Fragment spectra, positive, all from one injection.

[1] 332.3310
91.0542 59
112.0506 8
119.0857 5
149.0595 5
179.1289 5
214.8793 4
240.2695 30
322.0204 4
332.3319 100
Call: Peaks explained: 240.2695 C16H34N+, 119.0857 C9H11+, 91.0542 C7H7+. Benzyl-dimethyl-tetradecylammonium, CCCCCCCCCCCCCC[N+](C)(C)Cc1ccccc1 or a close isomer (C23H42N, [M]+). It comes off at 3.4 min.
Candidates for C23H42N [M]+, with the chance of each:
Benzyl-dimethyl-tetradecylammonium, CCCCCCCCCCCCCC[N+](C)(C)Cc1ccccc1: 92%
something else: 8%

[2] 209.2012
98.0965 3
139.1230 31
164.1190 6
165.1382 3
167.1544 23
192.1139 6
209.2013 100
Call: Peaks explained: 167.1544 C10H19N2+, 165.1382 C10H17N2+, 139.1230 C8H15N2+, 98.0965 C6H12N+. Ion formula C13H25N2+; adduct and structure open. It comes off at 3.5 min.

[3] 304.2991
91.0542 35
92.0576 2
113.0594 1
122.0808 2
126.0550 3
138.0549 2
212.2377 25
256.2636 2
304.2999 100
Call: Main product ions: 212.2377 C14H30N+, 91.0542 C7H7+. Benzododecinium, CCCCCCCCCCCC[N+](C)(C)Cc1ccccc1 or a close isomer (C21H38N, [M]+). It comes off at 3.6 min.
Candidates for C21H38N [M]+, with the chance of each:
Benzododecinium, CCCCCCCCCCCC[N+](C)(C)Cc1ccccc1: 46%
something else: 54%

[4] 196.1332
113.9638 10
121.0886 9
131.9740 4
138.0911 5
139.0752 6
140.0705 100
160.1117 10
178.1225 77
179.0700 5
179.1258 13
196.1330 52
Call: Main product ions: 178.1225 C11H16NO+, 160.1117 C11H14N+, 140.0705 C7H10NO2+. Ion formula C11H18NO2+; adduct and structure open. It comes off at 3.6 min.

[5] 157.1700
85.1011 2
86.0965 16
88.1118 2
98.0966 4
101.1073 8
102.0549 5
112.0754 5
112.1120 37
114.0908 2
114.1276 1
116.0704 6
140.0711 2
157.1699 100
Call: Ion formula C9H21N2+; adduct and structure open. It comes off at 3.6 min.

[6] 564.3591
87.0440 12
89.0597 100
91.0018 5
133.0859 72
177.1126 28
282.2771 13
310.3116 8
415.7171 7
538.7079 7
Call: Main product ions: 310.3116 C20H40NO+, 177.1126 C8H17O4+, 133.0859 C6H13O3+, 91.0018 C2H3O4+, 89.0597 C4H9O2+, 87.0440 C4H7O2+. [M+NH4]+ of C24H50O13: dodecaethylene glycol, OCCOCCOCCOCCOCCOCCOCCOCCOCCOCCOCCOCCO. Likely class: Organooxygen compounds. It comes off at 3.8 min.
Candidates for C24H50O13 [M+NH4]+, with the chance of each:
dodecaethylene glycol, OCCOCCOCCOCCOCCOCCOCCOCCOCCOCCOCCOCCO: 95%
something else: 5%

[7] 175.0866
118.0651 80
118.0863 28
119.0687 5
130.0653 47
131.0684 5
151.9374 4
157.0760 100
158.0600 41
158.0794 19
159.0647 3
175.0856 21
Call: Fragments: 157.0760 C10H9N2+, 118.0651 C8H8N+. Likely formula C10H10N2O ([M+H]+, ion C10H11N2O+). It comes off at 3.8 min.
Candidates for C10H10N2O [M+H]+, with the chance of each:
2-amino-1-(1H-indol-3-yl)ethanone, NCC(=O)c1c[nH]c2ccccc12: 33%
something else: 67%

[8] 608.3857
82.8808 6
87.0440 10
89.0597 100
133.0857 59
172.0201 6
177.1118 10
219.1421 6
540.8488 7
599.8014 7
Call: Peaks explained: 177.1118 C8H17O4+, 133.0857 C6H13O3+, 89.0597 C4H9O2+, 87.0440 C4H7O2+. [M+NH4]+ of C26H54O14: HO-PEG13-OH, OCCOCCOCCOCCOCCOCCOCCOCCOCCOCCOCCOCCOCCO. Likely class: Organooxygen compounds. It comes off at 3.9 min.
Candidates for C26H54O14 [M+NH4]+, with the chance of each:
HO-PEG13-OH, OCCOCCOCCOCCOCCOCCOCCOCCOCCOCCOCCOCCOCCO: 95%
something else: 5%

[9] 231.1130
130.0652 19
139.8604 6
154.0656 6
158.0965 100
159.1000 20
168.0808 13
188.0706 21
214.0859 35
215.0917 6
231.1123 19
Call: Neutral losses: H3N (ammonia) to 214.0859. Neutral formula C13H14N2O2 ([M+H]+); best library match Tetrahydroharman-3-carboxylic acid, SMILES CC1NC(C(=O)O)Cc2c1[nH]c1ccccc21. It comes off at 4.1 min.

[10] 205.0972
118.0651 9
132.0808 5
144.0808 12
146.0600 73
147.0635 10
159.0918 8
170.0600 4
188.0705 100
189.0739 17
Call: [M+H]+ of Tryptophan (C11H12N2O2); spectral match. NC(Cc1c[nH]c2ccccc12)C(=O)O Alternative with the same formula: O=C(O)CNCc1c[nH]c2ccccc12. It comes off at 4.2 min.

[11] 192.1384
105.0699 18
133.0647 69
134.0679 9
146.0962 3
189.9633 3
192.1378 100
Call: Main product ions: 146.0962 C10H12N+, 133.0647 C9H9O+, 105.0699 C8H9+. Ion formula C12H18NO+; adduct and structure open. It comes off at 4.2 min.
Candidates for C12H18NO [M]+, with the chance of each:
trimethyl-[2-(4-methylphenyl)-2-oxoethyl]azanium, Cc1ccc(C(=O)C[N+](C)(C)C)cc1: 22%
something else: 78%

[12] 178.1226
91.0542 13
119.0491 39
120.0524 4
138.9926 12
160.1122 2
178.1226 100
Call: Fragments: 119.0491 C8H7O+, 91.0542 C7H7+. Ion formula C11H16NO+; adduct and structure open. It comes off at 4.3 min.

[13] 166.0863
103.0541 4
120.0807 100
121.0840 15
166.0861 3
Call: Fragment formulas: 120.0807 C8H10N+, 103.0541 C8H7+. Putatively Phenylalanine (C9H11NO2, [M+H]+): NC(Cc1ccccc1)C(=O)O Isomers are not excluded. It comes off at 4.3 min.

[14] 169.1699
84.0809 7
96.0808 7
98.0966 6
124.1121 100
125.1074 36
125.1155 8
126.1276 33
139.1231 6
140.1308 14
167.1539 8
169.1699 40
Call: Fragments: 126.1276 C8H16N+, 125.1074 C7H13N2+, 124.1121 C8H14N+, 98.0966 C6H12N+, 96.0808 C6H10N+, 84.0809 C5H10N+. Likely formula C10H20N2 ([M+H]+, ion C10H21N2+). It comes off at 4.3 min.

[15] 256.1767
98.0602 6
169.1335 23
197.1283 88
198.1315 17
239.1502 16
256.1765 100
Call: Assigned ions: 239.1502 C11H19N4O2+, 197.1283 C10H17N2O2+, 169.1335 C9H17N2O+, 98.0602 C5H8NO+. Likely formula C11H21N5O2 ([M+H]+, ion C11H22N5O2+). It comes off at 4.3 min.
Candidates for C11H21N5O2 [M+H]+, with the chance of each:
CC(C)C1NC(=O)C(CCCNC(=N)N)NC1=O (in silico): 18%
something else: 82%

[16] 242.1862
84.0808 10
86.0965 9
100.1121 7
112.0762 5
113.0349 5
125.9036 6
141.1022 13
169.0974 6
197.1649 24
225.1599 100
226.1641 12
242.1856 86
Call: Peaks explained: 225.1599 C12H21N2O2+, 197.1649 C11H21N2O+. Likely formula C12H23N3O2 ([M+H]+, ion C12H24N3O2+). It comes off at 4.4 min.
Candidates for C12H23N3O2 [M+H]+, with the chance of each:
3-(4-aminobutyl)-6-(2-methylpropyl)piperazine-2,5-dione, CC(C)CC1NC(=O)C(CCCCN)NC1=O: 40%
3-(4-aminobutyl)-6-[(2S)-butan-2-yl]piperazine-2,5-dione, CCC(C)C1NC(=O)C(CCCCN)NC1=O (in silico): 10%
something else: 50%

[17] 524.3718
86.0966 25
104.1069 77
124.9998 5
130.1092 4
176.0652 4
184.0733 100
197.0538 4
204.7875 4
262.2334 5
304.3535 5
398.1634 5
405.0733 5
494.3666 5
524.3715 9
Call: Fragments: 184.0733 C5H15NO4P+, 104.1069 C5H14NO+. LPC 18:0, C26H54NO7P, [M+H]+; lysophosphatidylcholine by its class-specific fragments. The spectrum gives chain length, not branching or attachment site. It comes off at 4.5 min.

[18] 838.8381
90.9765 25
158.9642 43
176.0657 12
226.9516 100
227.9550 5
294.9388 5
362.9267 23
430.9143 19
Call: No annotation. It comes off at 4.5 min.

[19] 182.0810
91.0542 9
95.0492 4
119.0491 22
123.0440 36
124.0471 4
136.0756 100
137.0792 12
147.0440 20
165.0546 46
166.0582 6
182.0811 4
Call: Losses: H3N (ammonia) to 165.0546, CH2O2 (formic acid (or H2O + CO)) to 136.0756. Marker ions: 136.0756 tyrosine immonium. [M+H]+ of Tyrosine (C9H11NO3); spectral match. NC(Cc1ccc(O)cc1)C(=O)O. It comes off at 4.5 min.

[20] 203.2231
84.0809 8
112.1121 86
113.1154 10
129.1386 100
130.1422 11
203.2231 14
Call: Assigned ions: 129.1386 C7H17N2+, 84.0809 C5H10N+. Spermine, NCCCNCCCCNCCCN or a close isomer (C10H26N4, [M+H]+). Likely class: Organonitrogen compounds. It comes off at 4.6 min.
Candidates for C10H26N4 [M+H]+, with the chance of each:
Spermine, NCCCNCCCCNCCCN: 47%
something else: 53%

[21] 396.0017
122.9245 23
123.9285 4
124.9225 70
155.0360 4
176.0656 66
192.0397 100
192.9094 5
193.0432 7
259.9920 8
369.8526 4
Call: Not annotated. It comes off at 4.6 min.

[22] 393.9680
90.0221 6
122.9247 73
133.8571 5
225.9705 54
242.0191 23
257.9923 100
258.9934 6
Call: Not annotated. It comes off at 4.6 min.

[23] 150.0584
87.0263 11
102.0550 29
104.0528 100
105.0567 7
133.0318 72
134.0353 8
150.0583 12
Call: [M+H]+ of C5H11NO2S: Methionine, CSCCC(N)C(=O)O. Likely class: Carboxylic acids and derivatives. It comes off at 4.6 min.
Candidates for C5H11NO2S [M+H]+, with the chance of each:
Methionine, CSCCC(N)C(=O)O: 91%
something else: 9%

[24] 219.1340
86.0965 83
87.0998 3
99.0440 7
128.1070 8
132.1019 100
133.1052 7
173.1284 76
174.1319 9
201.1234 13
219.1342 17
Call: Peaks explained: 173.1284 C8H17N2O2+, 132.1019 C6H14NO2+, 86.0965 C5H12N+. Tentative: Serylleucine (C9H18N2O4, [M+H]+), CC(C)CC(NC(=O)C(N)CO)C(=O)O, or a close isomer. It comes off at 4.8 min.

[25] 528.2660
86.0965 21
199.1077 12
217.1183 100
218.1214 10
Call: Unknown. It comes off at 4.8 min.

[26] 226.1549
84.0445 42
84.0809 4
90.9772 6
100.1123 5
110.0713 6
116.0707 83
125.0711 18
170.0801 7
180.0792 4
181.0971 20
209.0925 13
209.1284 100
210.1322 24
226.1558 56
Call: Assigned ions: 209.1284 C11H17N2O2+, 181.0971 C9H13N2O2+, 125.0711 C6H9N2O+, 116.0707 C5H10NO2+, 110.0713 C5H8N3+, 84.0445 C4H6NO+. Ion formula C11H20N3O2+; adduct and structure open. It comes off at 4.8 min.

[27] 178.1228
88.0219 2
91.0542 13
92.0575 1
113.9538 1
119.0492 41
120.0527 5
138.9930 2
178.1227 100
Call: Fragment formulas: 119.0492 C8H7O+, 91.0542 C7H7+. Ion formula C11H16NO+; adduct and structure open. Possibly formed in the source. It comes off at 4.9 min.

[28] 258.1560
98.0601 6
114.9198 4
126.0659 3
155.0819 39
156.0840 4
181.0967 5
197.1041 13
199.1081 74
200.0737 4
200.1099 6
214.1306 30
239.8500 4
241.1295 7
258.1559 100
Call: Likely formula C10H19N5O3 ([M+H]+, ion C10H20N5O3+). It comes off at 4.9 min.
Candidates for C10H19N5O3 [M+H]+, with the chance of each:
CC(O)C1NC(=O)C(CCCNC(=N)N)NC1=O (in silico): 13%
something else: 87%

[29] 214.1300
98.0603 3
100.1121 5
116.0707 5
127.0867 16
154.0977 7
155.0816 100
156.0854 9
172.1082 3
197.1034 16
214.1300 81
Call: Peaks explained: 197.1034 C8H13N4O2+, 155.0816 C7H11N2O2+, 154.0977 C7H12N3O+, 127.0867 C6H11N2O+. Ion formula C8H16N5O2+; adduct and structure open. Likely class: Carboxylic acids and derivatives. It comes off at 5.0 min.

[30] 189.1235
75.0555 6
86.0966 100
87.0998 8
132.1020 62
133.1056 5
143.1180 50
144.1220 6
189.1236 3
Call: Likely formula C8H16N2O3 ([M+H]+, ion C8H17N2O3+). Likely class: Carboxylic acids and derivatives. It comes off at 5.0 min.
Candidates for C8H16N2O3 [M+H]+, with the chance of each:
Gly-Ile, CCC(C)C(NC(=O)CN)C(=O)O: 15%
Gly-Leu, CC(C)CC(NC(=O)CN)C(=O)O: 12%
something else: 73%

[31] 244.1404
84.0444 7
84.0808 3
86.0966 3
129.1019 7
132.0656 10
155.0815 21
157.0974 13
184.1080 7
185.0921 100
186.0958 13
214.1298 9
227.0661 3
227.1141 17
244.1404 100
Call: Peaks explained: 227.1141 C9H15N4O3+, 185.0921 C8H13N2O3+, 155.0815 C7H11N2O2+. Ion formula C9H18N5O3+; adduct and structure open. It comes off at 5.0 min.
Candidates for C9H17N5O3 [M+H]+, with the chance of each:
N=C(N)NCCCC1NC(=O)C(CO)NC1=O (in silico): 14%
something else: 86%

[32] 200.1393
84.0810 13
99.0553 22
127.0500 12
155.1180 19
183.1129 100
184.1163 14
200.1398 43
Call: Main product ions: 183.1129 C9H15N2O2+, 155.1180 C8H15N2O+, 99.0553 C4H7N2O+, 84.0810 C5H10N+. Ion formula C9H18N3O2+; adduct and structure open. It comes off at 5.1 min.
Candidates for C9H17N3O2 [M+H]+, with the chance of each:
3-(4-aminobutyl)-6-methylpiperazine-2,5-dione, CC1NC(=O)C(CCCCN)NC1=O: 42%
something else: 58%

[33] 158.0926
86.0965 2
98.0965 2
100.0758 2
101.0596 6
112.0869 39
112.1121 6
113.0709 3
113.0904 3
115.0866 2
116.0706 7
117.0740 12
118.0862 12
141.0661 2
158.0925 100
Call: Likely formula C6H11N3O2 ([M+H]+, ion C6H12N3O2+). Likely class: Carboxylic acids and derivatives. It comes off at 5.1 min.
Candidates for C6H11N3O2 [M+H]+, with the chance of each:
NC1=NCCCC(C(=O)O)N1: 6%
2-amino-5-(cyanoamino)pentanoic acid, N#CNCCCC(N)C(=O)O: 4%
something else: 90%

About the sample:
Source: Homo sapiens
Instrument: Q Exactive
Run details: material: sputum; extract: methanol, then water/methanol 4:1; aspergillus reads: absent; treatment: tobramycin; clinical group: cystic fibrosis; method: HILIC positive DDA Q Exactive
Data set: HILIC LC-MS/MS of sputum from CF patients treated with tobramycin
Tags: Cystic fibrosis, HILIC, Sputum
Accession: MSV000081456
